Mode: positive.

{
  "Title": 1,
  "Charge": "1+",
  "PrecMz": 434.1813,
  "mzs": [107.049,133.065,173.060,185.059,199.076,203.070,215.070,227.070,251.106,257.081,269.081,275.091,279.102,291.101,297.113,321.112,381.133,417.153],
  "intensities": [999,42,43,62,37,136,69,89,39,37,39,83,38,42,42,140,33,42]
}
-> C22H28NO8+; most likely C22H24O8 as [M+NH4]+. No structure assigned. RT = 4.6 min.
Fragment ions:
- 107.049 C7H7O+
- 133.065 C9H9O+
- 173.060 C11H9O2+
- 185.059 C12H9O2+
- 203.070 C12H11O3+
- 215.070 C13H11O3+
- 227.070 C14H11O3+
- 275.091 C15H15O5+
- 291.101 C19H15O3+
- 297.113 C18H17O4+
- 321.112 C20H17O4+
- 417.153 C22H25O8+ (loss of NH3)

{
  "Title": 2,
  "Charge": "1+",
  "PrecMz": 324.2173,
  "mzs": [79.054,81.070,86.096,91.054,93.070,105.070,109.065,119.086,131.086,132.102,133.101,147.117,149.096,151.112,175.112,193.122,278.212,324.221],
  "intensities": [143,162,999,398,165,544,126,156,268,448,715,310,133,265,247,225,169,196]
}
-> Formula C18H29NO4, ion [M+H]+. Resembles JA-L-Ile (CCC=CCC1C(=O)CCC1CC(=O)NC(C(=O)O)C(C)CC) but not peak for peak; possibly an isomer. Belongs to Organic acids and derivatives > Carboxylic acids and derivatives. RT = 4.5 min.
Fragment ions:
- 79.054 C6H7+
- 81.070 C6H9+
- 86.096 C5H12N+
- 91.054 C7H7+
- 93.070 C7H9+
- 105.070 C8H9+
- 109.065 C7H9O+
- 119.086 C9H11+
- 131.086 C10H11+
- 132.102 C6H14NO2+
- 133.101 C10H13+
- 147.117 C11H15+
- 149.096 C10H13O+
- 151.112 C10H15O+
- 175.112 C12H15O+
- 193.122 C12H17O2+
- 278.212 C17H28NO2+ (loss of CH2O2)

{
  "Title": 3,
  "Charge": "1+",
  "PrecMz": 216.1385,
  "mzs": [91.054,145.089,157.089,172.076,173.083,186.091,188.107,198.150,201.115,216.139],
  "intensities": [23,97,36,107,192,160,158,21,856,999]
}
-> Composition C14H18NO+; not identified further. RT = 4.7 min.
Fragment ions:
- 172.076 C11H10NO+ (loss of C3H8)
- 186.091 C12H12NO+ (loss of C2H6)
- 188.107 C12H14NO+ (loss of C2H4)
- 216.139 precursor

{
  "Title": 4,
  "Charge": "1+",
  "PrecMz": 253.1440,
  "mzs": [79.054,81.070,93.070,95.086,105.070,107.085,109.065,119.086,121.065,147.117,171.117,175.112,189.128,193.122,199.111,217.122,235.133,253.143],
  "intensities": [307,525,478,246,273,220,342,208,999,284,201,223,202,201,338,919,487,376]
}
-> Composition C14H21O4+; not identified further. RT = 4.4 min.
Fragment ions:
- 79.054 C6H7+
- 81.070 C6H9+
- 93.070 C7H9+
- 95.086 C7H11+
- 105.070 C8H9+
- 107.085 C8H11+
- 109.065 C7H9O+
- 119.086 C9H11+
- 121.065 C8H9O+
- 147.117 C11H15+
- 171.117 C13H15+ (loss of CH6O4)
- 175.112 C12H15O+ (loss of C2H6O3)
- 189.128 C13H17O+ (loss of CH2O2 + H2O)
- 193.122 C12H17O2+ (loss of C2H4O2)
- 199.111 C14H15O+ (loss of 3 H2O)
- 217.122 C14H17O2+ (loss of 2 H2O)
- 235.133 C14H19O3+ (loss of H2O)
- 253.143 precursor

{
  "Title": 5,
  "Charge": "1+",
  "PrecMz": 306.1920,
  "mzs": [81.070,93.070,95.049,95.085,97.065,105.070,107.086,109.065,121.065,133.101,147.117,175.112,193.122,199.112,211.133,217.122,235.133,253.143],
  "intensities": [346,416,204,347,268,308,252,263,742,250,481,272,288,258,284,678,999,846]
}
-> C14H28NO6+; most likely C14H24O6 as [M+NH4]+. No structure assigned. RT = 4.4 min.
Fragment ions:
- 81.070 C6H9+
- 93.070 C7H9+
- 95.049 C6H7O+
- 95.085 C7H11+
- 97.065 C6H9O+
- 105.070 C8H9+
- 107.086 C8H11+
- 109.065 C7H9O+
- 121.065 C8H9O+
- 133.101 C10H13+
- 147.117 C11H15+
- 175.112 C12H15O+
- 193.122 C12H17O2+
- 211.133 C12H19O3+ (loss of C2H9NO3)
- 217.122 C14H17O2+ (loss of H11NO4)
- 235.133 C14H19O3+ (loss of H9NO3)
- 253.143 C14H21O4+ (loss of 2 H2O + NH3)
Chance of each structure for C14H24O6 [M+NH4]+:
- 3,10-dihydroxy-4,9-dimethyldodec-6-enedioic acid, CC(CC=CCC(C)C(O)CC(=O)O)C(O)CC(=O)O, p=0.29
- not listed, p=0.71

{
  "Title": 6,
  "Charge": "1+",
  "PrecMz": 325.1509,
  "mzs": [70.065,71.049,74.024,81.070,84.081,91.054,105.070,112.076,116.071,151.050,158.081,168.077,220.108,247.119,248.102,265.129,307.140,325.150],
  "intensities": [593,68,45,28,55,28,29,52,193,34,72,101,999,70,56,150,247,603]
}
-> C14H21N4O5+; most likely C14H20N4O5 as [M+H]+. No structure assigned. Likely class: Carboxylic acids and derivatives. RT = 4.7 min.
Fragment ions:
- 70.065 C4H8N+
- 71.049 C4H7O+
- 74.024 C2H4NO2+
- 84.081 C5H10N+
- 112.076 C6H10NO+
- 116.071 C5H10NO2+
- 158.081 C7H12NO3+
- 168.077 C7H10N3O2+
- 220.108 C11H14N3O2+
- 247.119 C12H15N4O2+ (loss of C2H6O3)
- 248.102 C12H14N3O3+ (loss of C2H7NO2)
- 265.129 C12H17N4O3+ (loss of C2H4O2)
- 307.140 C14H19N4O4+ (loss of H2O)
- 325.150 precursor

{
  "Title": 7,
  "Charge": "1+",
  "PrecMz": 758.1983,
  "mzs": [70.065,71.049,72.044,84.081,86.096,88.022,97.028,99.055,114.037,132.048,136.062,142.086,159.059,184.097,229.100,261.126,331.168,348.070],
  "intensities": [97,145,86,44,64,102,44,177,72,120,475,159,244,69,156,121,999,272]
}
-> Composition C25H42N7O14P2S+; not identified further. Likely class: Fatty Acyls. RT = 4.4 min.
Fragment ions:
- 70.065 C4H8N+
- 71.049 C4H7O+
- 72.044 C3H6NO+
- 84.081 C5H10N+
- 86.096 C5H12N+
- 88.022 C3H6NS+
- 97.028 C5H5O2+
- 99.055 C4H7N2O+
- 114.037 C5H8NS+
- 132.048 C5H10NOS+

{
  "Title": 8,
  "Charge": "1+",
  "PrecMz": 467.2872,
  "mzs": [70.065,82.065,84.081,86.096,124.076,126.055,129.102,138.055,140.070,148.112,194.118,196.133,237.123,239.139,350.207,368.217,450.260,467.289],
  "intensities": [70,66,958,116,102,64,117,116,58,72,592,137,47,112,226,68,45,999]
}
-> Composition C23H39N4O6+; not identified further. Likely class: Carboxylic acids and derivatives. RT = 4.7 min.
Fragment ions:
- 70.065 C4H8N+
- 82.065 C5H8N+
- 84.081 C5H10N+
- 86.096 C5H12N+
- 124.076 C7H10NO+
- 126.055 C6H8NO2+
- 129.102 C6H13N2O+
- 138.055 C7H8NO2+
- 140.070 C7H10NO2+
- 148.112 C10H14N+
- 194.118 C11H16NO2+
- 196.133 C11H18NO2+
- 237.123 C12H17N2O3+
- 239.139 C12H19N2O3+
- 350.207 C18H28N3O4+
- 368.217 C18H30N3O5+ (loss of C5H9NO)
- 450.260 C23H36N3O6+ (loss of NH3)
- 467.289 precursor

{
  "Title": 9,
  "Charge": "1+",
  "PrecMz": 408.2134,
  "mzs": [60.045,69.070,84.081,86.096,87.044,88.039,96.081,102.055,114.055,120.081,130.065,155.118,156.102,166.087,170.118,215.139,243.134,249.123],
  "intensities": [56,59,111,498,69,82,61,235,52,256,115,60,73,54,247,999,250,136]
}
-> C20H30N3O6+; most likely C20H29N3O6 as [M+H]+. No structure assigned. Likely class: Polypeptides. RT = 4.4 min.
Fragment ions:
- 60.045 C2H6NO+
- 69.070 C5H9+
- 84.081 C5H10N+
- 86.096 C5H12N+
- 87.044 C4H7O2+
- 88.039 C3H6NO2+
- 96.081 C6H10N+
- 102.055 C4H8NO2+
- 114.055 C5H8NO2+
- 120.081 C8H10N+
- 130.065 C9H8N+
- 155.118 C8H15N2O+
- 156.102 C8H14NO2+
- 166.087 C9H12NO2+
- 170.118 C9H16NO2+
- 215.139 C10H19N2O3+
- 243.134 C11H19N2O4+
- 249.123 C13H17N2O3+

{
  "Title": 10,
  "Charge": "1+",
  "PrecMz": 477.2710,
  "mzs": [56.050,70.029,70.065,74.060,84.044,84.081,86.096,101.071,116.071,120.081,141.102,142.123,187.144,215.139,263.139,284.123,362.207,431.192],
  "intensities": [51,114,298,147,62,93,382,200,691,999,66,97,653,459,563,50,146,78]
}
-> C24H37N4O6+; most likely C24H36N4O6 as [M+H]+. No structure assigned. Likely class: Polypeptides. RT = 4.4 min.
Fragment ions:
- 56.050 C3H6N+
- 70.029 C3H4NO+
- 70.065 C4H8N+
- 74.060 C3H8NO+
- 84.044 C4H6NO+
- 84.081 C5H10N+
- 86.096 C5H12N+
- 101.071 C4H9N2O+
- 116.071 C5H10NO2+
- 120.081 C8H10N+
- 141.102 C7H13N2O+
- 142.123 C8H16NO+
- 187.144 C9H19N2O2+
- 215.139 C10H19N2O3+
- 263.139 C14H19N2O3+
- 284.123 C12H18N3O5+
- 362.207 C19H28N3O4+
Chance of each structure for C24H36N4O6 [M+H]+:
- CCC(C)C(NC(=O)C(N)C(C)O)C(=O)NC(Cc1ccccc1)C(=O)N1CCCC1C(=O)O (in silico), p=0.19
- CC(C)CC(NC(=O)C(N)C(C)O)C(=O)NC(Cc1ccccc1)C(=O)N1CCCC1C(=O)O (in silico), p=0.03
- not listed, p=0.78

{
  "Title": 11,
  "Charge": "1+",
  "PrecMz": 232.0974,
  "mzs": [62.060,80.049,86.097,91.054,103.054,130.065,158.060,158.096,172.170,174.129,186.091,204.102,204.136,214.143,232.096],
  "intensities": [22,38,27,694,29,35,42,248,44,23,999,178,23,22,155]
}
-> C13H14NO3+; most likely C13H13NO3 as [M+H]+. No structure assigned. RT = 4.5 min.
Fragment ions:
- 91.054 C7H7+
- 158.060 C10H8NO+ (loss of C3H6O2)
- 158.096 C11H12N+ (loss of C2H2O3)
- 186.091 C12H12NO+ (loss of CH2O2)
- 204.102 C12H14NO2+ (loss of CO)
- 232.096 precursor

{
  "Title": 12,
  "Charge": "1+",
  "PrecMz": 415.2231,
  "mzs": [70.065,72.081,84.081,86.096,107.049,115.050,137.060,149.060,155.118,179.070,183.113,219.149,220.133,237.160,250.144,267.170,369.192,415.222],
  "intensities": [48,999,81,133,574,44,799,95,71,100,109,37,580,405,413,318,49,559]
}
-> C23H31N2O5+; most likely C23H30N2O5 as [M+H]+. No structure assigned. Likely class: Phenols. RT = 4.4 min.
Fragment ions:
- 70.065 C4H8N+
- 72.081 C4H10N+
- 84.081 C5H10N+
- 86.096 C5H12N+
- 107.049 C7H7O+
- 115.050 C4H7N2O2+
- 137.060 C8H9O2+
- 149.060 C9H9O2+
- 155.118 C8H15N2O+
- 179.070 C10H11O3+
- 183.113 C9H15N2O2+
- 220.133 C13H18NO2+
- 237.160 C13H21N2O2+
- 250.144 C14H20NO3+
- 267.170 C14H23N2O3+
- 415.222 precursor
Chance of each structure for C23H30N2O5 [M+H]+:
- COc1cc(CCC(=O)NCCCCNC(=O)CCc2ccc(O)cc2)ccc1O (in silico), p=0.21
- not listed, p=0.79

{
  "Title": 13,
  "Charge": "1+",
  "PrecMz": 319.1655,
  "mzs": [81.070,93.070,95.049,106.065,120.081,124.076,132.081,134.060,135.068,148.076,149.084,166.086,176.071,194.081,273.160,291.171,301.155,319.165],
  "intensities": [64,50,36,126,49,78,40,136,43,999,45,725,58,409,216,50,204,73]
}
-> C17H23N2O4+; most likely C17H22N2O4 as [M+H]+. No structure assigned. RT = 4.7 min.
Fragment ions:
- 81.070 C6H9+
- 93.070 C7H9+
- 106.065 C7H8N+
- 120.081 C8H10N+
- 124.076 C7H10NO+
- 134.060 C8H8NO+
- 148.076 C9H10NO+
- 166.086 C9H12NO2+
- 176.071 C10H10NO2+
- 194.081 C10H12NO3+
- 273.160 C16H21N2O2+ (loss of CH2O2)
- 291.171 C16H23N2O3+ (loss of CO)
- 301.155 C17H21N2O3+ (loss of H2O)
- 319.165 precursor

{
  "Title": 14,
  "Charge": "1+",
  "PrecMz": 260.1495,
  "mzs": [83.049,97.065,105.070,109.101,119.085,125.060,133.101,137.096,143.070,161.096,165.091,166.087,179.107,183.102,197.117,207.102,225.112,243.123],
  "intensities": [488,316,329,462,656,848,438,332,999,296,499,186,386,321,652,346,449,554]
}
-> C12H22NO5+; most likely C12H18O5 as [M+NH4]+. No structure assigned. RT = 4.6 min.
Fragment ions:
- 83.049 C5H7O+
- 97.065 C6H9O+
- 105.070 C8H9+
- 109.101 C8H13+
- 119.085 C9H11+
- 125.060 C7H9O2+
- 133.101 C10H13+
- 137.096 C9H13O+
- 143.070 C7H11O3+
- 161.096 C11H13O+ (loss of CH9NO4)
- 165.091 C10H13O2+ (loss of C2H9NO3)
- 166.087 C9H12NO2+ (loss of C3H10O3)
- 179.107 C11H15O2+ (loss of CH7NO3)
- 183.102 C10H15O3+ (loss of C2H7NO2)
- 197.117 C11H17O3+ (loss of CH5NO2)
- 207.102 C12H15O3+ (loss of 2 H2O + NH3)
- 225.112 C12H17O4+ (loss of H2O + NH3)
- 243.123 C12H19O5+ (loss of NH3)

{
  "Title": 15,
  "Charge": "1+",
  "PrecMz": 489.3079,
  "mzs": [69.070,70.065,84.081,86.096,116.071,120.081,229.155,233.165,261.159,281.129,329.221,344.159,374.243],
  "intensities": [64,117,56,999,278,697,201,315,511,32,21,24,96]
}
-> C26H41N4O5+; most likely C26H40N4O5 as [M+H]+. No structure assigned. Likely class: Polypeptides. RT = 4.6 min.
Fragment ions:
- 69.070 C5H9+
- 70.065 C4H8N+
- 84.081 C5H10N+
- 86.096 C5H12N+
- 116.071 C5H10NO2+
- 120.081 C8H10N+
- 229.155 C11H21N2O3+
- 233.165 C14H21N2O+
- 261.159 C15H21N2O2+
- 374.243 C21H32N3O3+
Chance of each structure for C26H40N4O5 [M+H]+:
- CCC(C)C(N)C(=O)NC(Cc1ccccc1)C(=O)NC(C(=O)N1CCCC1C(=O)O)C(C)CC (in silico), p=0.09
- CCC(C)C(N)C(=O)NC(Cc1ccccc1)C(=O)NC(CC(C)C)C(=O)N1CCCC1C(=O)O (in silico), p=0.03
- CCC(C)C(NC(=O)C(Cc1ccccc1)NC(=O)C(N)CC(C)C)C(=O)N1CCCC1C(=O)O (in silico), p=0.03
- not listed, p=0.85

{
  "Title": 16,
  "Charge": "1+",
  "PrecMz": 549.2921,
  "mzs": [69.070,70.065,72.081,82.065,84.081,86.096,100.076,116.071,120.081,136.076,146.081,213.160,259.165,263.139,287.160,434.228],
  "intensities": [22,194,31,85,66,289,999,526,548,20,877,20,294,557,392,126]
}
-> C27H41N4O8+; most likely C27H40N4O8 as [M+H]+. No structure assigned. Likely class: Carboxylic acids and derivatives. RT = 4.4 min.
Fragment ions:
- 70.065 C4H8N+
- 82.065 C5H8N+
- 84.081 C5H10N+
- 86.096 C5H12N+
- 100.076 C5H10NO+
- 116.071 C5H10NO2+
- 120.081 C8H10N+
- 146.081 C6H12NO3+
- 259.165 C12H23N2O4+
- 263.139 C14H19N2O3+
- 287.160 C13H23N2O5+
- 434.228 C22H32N3O6+

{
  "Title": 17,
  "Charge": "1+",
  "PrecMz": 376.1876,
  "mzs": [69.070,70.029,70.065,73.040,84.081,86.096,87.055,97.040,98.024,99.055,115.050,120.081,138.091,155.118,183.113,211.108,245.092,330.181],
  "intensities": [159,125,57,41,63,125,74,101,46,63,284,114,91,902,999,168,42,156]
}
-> Composition C19H26N3O5+; not identified further. RT = 4.4 min.
Fragment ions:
- 69.070 C5H9+
- 70.029 C3H4NO+
- 70.065 C4H8N+
- 73.040 C2H5N2O+
- 84.081 C5H10N+
- 86.096 C5H12N+
- 87.055 C3H7N2O+
- 97.040 C4H5N2O+
- 98.024 C4H4NO2+
- 99.055 C4H7N2O+
- 115.050 C4H7N2O2+
- 120.081 C8H10N+
- 138.091 C8H12NO+
- 155.118 C8H15N2O+
- 183.113 C9H15N2O2+
- 211.108 C10H15N2O3+
- 245.092 C13H13N2O3+
- 330.181 C18H24N3O3+ (loss of CH2O2)

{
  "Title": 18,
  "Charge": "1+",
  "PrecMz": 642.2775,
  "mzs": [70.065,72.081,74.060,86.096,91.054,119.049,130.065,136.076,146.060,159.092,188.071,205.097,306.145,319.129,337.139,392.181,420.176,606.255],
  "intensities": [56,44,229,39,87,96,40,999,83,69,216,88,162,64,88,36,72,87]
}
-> C31H40N5O10+; most likely C31H39N5O10 as [M+H]+. No structure assigned. Likely class: Carboxylic acids and derivatives. RT = 4.4 min.
Fragment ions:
- 70.065 C4H8N+
- 72.081 C4H10N+
- 74.060 C3H8NO+
- 91.054 C7H7+
- 119.049 C8H7O+
- 136.076 C8H10NO+
- 146.060 C9H8NO+
- 159.092 C10H11N2+
- 188.071 C11H10NO2+
- 205.097 C11H13N2O2+
- 306.145 C15H20N3O4+
- 606.255 C31H36N5O8+ (loss of 2 H2O)
Chance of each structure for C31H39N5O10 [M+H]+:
- CC(O)C(=O)NC(C(=O)NC(Cc1ccc(O)cc1)C(=O)NC(C(=O)NC(Cc1c[nH]c2ccccc12)C(=O)O)C(C)O)C(C)O (in silico), p=0.21
- not listed, p=0.79

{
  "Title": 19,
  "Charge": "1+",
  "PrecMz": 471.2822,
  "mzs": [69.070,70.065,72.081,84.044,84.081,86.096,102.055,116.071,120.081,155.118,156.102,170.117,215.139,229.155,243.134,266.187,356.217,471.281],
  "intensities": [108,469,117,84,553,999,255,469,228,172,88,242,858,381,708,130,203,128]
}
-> C22H39N4O7+; most likely C22H38N4O7 as [M+H]+. No structure assigned. RT = 4.5 min.
Fragment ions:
- 69.070 C5H9+
- 70.065 C4H8N+
- 72.081 C4H10N+
- 84.044 C4H6NO+
- 84.081 C5H10N+
- 86.096 C5H12N+
- 102.055 C4H8NO2+
- 116.071 C5H10NO2+
- 120.081 C8H10N+
- 155.118 C8H15N2O+
- 156.102 C8H14NO2+
- 170.117 C9H16NO2+
- 215.139 C10H19N2O3+
- 229.155 C11H21N2O3+
- 243.134 C11H19N2O4+
- 266.187 C14H24N3O2+
- 356.217 C17H30N3O5+
- 471.281 precursor

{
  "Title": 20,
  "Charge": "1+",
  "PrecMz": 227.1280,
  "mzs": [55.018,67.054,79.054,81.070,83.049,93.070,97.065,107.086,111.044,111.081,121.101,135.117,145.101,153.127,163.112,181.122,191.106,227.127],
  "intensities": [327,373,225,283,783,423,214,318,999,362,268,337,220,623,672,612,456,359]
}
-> Composition C12H19O4+; not identified further. RT = 4.7 min.
Fragment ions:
- 55.018 C3H3O+
- 67.054 C5H7+
- 79.054 C6H7+
- 81.070 C6H9+
- 83.049 C5H7O+
- 93.070 C7H9+
- 97.065 C6H9O+
- 107.086 C8H11+
- 111.044 C6H7O2+
- 111.081 C7H11O+
- 121.101 C9H13+
- 135.117 C10H15+ (loss of C2H4O4)
- 145.101 C11H13+ (loss of CH6O4)
- 153.127 C10H17O+ (loss of C2H2O3)
- 163.112 C11H15O+ (loss of CH2O2 + H2O)
- 181.122 C11H17O2+ (loss of CH2O2)
- 191.106 C12H15O2+ (loss of 2 H2O)
- 227.127 precursor

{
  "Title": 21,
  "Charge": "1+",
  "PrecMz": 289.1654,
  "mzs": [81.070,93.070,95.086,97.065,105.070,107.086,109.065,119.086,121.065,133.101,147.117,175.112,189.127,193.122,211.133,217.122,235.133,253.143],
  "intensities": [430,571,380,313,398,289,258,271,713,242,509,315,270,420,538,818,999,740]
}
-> C14H25O6+; most likely C14H24O6 as [M+H]+. No structure assigned. RT = 4.4 min.
Fragment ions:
- 81.070 C6H9+
- 93.070 C7H9+
- 95.086 C7H11+
- 97.065 C6H9O+
- 105.070 C8H9+
- 107.086 C8H11+
- 109.065 C7H9O+
- 119.086 C9H11+
- 121.065 C8H9O+
- 133.101 C10H13+
- 147.117 C11H15+
- 175.112 C12H15O+
- 189.127 C13H17O+
- 193.122 C12H17O2+ (loss of C2H8O4)
- 211.133 C12H19O3+ (loss of C2H6O3)
- 217.122 C14H17O2+ (loss of H8O4)
- 235.133 C14H19O3+ (loss of 3 H2O)
- 253.143 C14H21O4+ (loss of 2 H2O)
Chance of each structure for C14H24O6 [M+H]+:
- 3,10-dihydroxy-4,9-dimethyldodec-6-enedioic acid, CC(CC=CCC(C)C(O)CC(=O)O)C(O)CC(=O)O, p=0.30
- not listed, p=0.70

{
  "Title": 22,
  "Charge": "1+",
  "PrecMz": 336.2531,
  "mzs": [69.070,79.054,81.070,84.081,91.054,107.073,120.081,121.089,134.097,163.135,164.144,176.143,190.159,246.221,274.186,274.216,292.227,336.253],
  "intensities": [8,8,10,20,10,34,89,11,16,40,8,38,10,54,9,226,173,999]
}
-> Composition C20H34NO3+; not identified further. RT = 4.8 min.
Fragment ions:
- 81.070 C6H9+
- 84.081 C5H10N+
- 91.054 C7H7+
- 120.081 C8H10N+
- 134.097 C9H12N+
- 176.143 C12H18N+
- 190.159 C13H20N+
- 246.221 C17H28N+ (loss of C3H6O3)
- 274.216 C18H28NO+ (loss of C2H6O2)
- 292.227 C18H30NO2+ (loss of C2H4O)
- 336.253 precursor

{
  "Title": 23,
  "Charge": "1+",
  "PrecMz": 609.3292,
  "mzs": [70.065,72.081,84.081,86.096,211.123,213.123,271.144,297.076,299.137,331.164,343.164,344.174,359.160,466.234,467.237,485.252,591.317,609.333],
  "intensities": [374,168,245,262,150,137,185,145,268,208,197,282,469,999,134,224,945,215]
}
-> C33H45N4O7+; most likely C33H44N4O7 as [M+H]+. No structure assigned. Likely class: Tetrapyrroles and derivatives. RT = 4.6 min.
Fragment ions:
- 70.065 C4H8N+
- 72.081 C4H10N+
- 84.081 C5H10N+
- 86.096 C5H12N+
- 211.123 C14H15N2+
- 213.123 C10H17N2O3+
- 271.144 C16H19N2O2+
- 485.252 C28H37O7+
- 591.317 C33H43N4O6+ (loss of H2O)
- 609.333 precursor

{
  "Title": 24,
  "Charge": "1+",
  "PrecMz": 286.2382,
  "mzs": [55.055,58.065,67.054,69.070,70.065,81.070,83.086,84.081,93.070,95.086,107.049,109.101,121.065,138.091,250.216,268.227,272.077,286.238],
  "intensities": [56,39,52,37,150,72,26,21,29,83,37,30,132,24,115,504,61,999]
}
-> C16H32NO3+; most likely C16H31NO3 as [M+H]+. No structure assigned. RT = 4.4 min.
Fragment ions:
- 55.055 C4H7+
- 58.065 C3H8N+
- 67.054 C5H7+
- 69.070 C5H9+
- 70.065 C4H8N+
- 81.070 C6H9+
- 83.086 C6H11+
- 84.081 C5H10N+
- 93.070 C7H9+
- 95.086 C7H11+
- 107.049 C7H7O+
- 109.101 C8H13+
- 121.065 C8H9O+
- 138.091 C8H12NO+
- 250.216 C16H28NO+ (loss of 2 H2O)
- 268.227 C16H30NO2+ (loss of H2O)
- 286.238 precursor
Chance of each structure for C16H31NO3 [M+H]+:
- CC1NC(CCCCCCCCCC(=O)O)CCC1O (in silico), p=0.19
- not listed, p=0.81

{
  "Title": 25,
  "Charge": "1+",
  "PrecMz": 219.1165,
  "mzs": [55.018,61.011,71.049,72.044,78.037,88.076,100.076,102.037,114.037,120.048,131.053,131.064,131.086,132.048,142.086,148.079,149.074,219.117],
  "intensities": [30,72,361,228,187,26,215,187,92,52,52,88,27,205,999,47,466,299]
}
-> Composition C9H19N2O2S+; not identified further. Likely class: Carboxylic acids and derivatives. May be an in-source fragment. RT = 4.7 min.
Fragment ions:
- 61.011 C2H5S+
- 71.049 C4H7O+
- 72.044 C3H6NO+
- 78.037 C2H8NS+
- 100.076 C5H10NO+
- 102.037 C4H8NS+
- 114.037 C5H8NS+
- 120.048 C4H10NOS+ (loss of C5H9NO)
- 131.053 C6H11OS+ (loss of C3H8N2O)
- 131.064 C5H11N2S+ (loss of C4H8O2)
- 132.048 C5H10NOS+ (loss of C4H9NO)
- 142.086 C7H12NO2+ (loss of C2H7NS)
- 148.079 C6H14NOS+ (loss of C3H5NO)
- 149.074 C5H13N2OS+ (loss of C4H6O)
- 219.117 precursor

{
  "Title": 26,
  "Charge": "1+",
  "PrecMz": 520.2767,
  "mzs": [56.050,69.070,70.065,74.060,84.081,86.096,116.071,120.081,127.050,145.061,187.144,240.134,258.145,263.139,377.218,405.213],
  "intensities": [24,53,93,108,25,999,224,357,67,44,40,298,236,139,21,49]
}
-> C25H38N5O7+; most likely C25H37N5O7 as [M+H]+. No structure assigned. Likely class: Carboxylic acids and derivatives. RT = 4.7 min.
Fragment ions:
- 69.070 C5H9+
- 70.065 C4H8N+
- 74.060 C3H8NO+
- 86.096 C5H12N+
- 116.071 C5H10NO2+
- 120.081 C8H10N+
- 127.050 C5H7N2O2+
- 145.061 C5H9N2O3+
- 187.144 C9H19N2O2+
- 240.134 C11H18N3O3+
- 258.145 C11H20N3O4+
- 263.139 C14H19N2O3+
- 405.213 C20H29N4O5+

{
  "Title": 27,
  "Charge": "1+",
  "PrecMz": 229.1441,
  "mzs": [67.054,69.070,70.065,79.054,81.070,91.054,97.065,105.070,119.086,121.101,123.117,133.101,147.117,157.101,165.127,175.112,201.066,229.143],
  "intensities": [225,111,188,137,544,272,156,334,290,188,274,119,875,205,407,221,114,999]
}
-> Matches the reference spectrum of FA 12:2;O2: C12H20O4, ion [M+H]+. Compound class: fatty acid. RT = 4.5 min.
Fragment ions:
- 67.054 C5H7+
- 69.070 C5H9+
- 79.054 C6H7+
- 81.070 C6H9+
- 91.054 C7H7+
- 97.065 C6H9O+
- 105.070 C8H9+
- 119.086 C9H11+
- 121.101 C9H13+
- 123.117 C9H15+
- 133.101 C10H13+ (loss of C2H8O4)
- 147.117 C11H15+ (loss of CH6O4)
- 157.101 C12H13+ (loss of H8O4)
- 165.127 C11H17O+ (loss of CH2O2 + H2O)
- 175.112 C12H15O+ (loss of 3 H2O)
- 229.143 precursor

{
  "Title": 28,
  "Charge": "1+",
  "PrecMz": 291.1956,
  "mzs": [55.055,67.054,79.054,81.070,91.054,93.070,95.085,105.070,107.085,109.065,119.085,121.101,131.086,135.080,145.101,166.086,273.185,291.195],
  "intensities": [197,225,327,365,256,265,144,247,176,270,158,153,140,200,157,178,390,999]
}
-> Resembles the [M+H-H2O]+ spectrum of FA 18:3;O2 (m/z 293.2111); the precursor differs by -H2. That gives C18H27O3+. The link is tentative. RT = 4.7 min.
Fragment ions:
- 55.055 C4H7+
- 67.054 C5H7+
- 79.054 C6H7+
- 81.070 C6H9+
- 91.054 C7H7+
- 93.070 C7H9+
- 95.085 C7H11+
- 105.070 C8H9+
- 107.085 C8H11+
- 109.065 C7H9O+
- 119.085 C9H11+
- 121.101 C9H13+
- 131.086 C10H11+
- 135.080 C9H11O+
- 145.101 C11H13+
- 273.185 C18H25O2+ (loss of H2O)
- 291.195 precursor

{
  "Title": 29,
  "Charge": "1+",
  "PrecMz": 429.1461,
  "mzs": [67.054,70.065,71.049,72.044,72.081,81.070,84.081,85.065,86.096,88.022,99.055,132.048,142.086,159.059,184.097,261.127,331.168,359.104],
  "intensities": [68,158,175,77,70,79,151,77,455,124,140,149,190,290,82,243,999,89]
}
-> C15H30N2O8PS+; most likely C15H29N2O8PS as [M+H]+. No structure assigned. Likely class: Carboxylic acids and derivatives. RT = 4.5 min.
Fragment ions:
- 67.054 C5H7+
- 70.065 C4H8N+
- 71.049 C4H7O+
- 72.044 C3H6NO+
- 72.081 C4H10N+
- 81.070 C6H9+
- 84.081 C5H10N+
- 85.065 C5H9O+
- 86.096 C5H12N+
- 88.022 C3H6NS+
- 99.055 C4H7N2O+
- 132.048 C5H10NOS+
- 142.086 C7H12NO2+
- 159.059 C6H11N2OS+
- 184.097 C9H14NO3+
- 331.168 C15H27N2O4S+ (loss of H3PO4)
- 359.104 C11H24N2O7PS+ (loss of C4H6O)
Chance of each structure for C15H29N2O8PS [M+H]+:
- butanoyl-4'-phosphopantetheine, CCCC(=O)SCCNC(=O)CCNC(=O)C(O)C(C)(C)COP(=O)(O)O, p=0.48
- not listed, p=0.52

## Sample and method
Species: Mus musculus
Acquired on: Q Exactive
Sample: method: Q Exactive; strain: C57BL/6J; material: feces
Title: Hyperglycemic Gut Antibiotic Resilience
MassIVE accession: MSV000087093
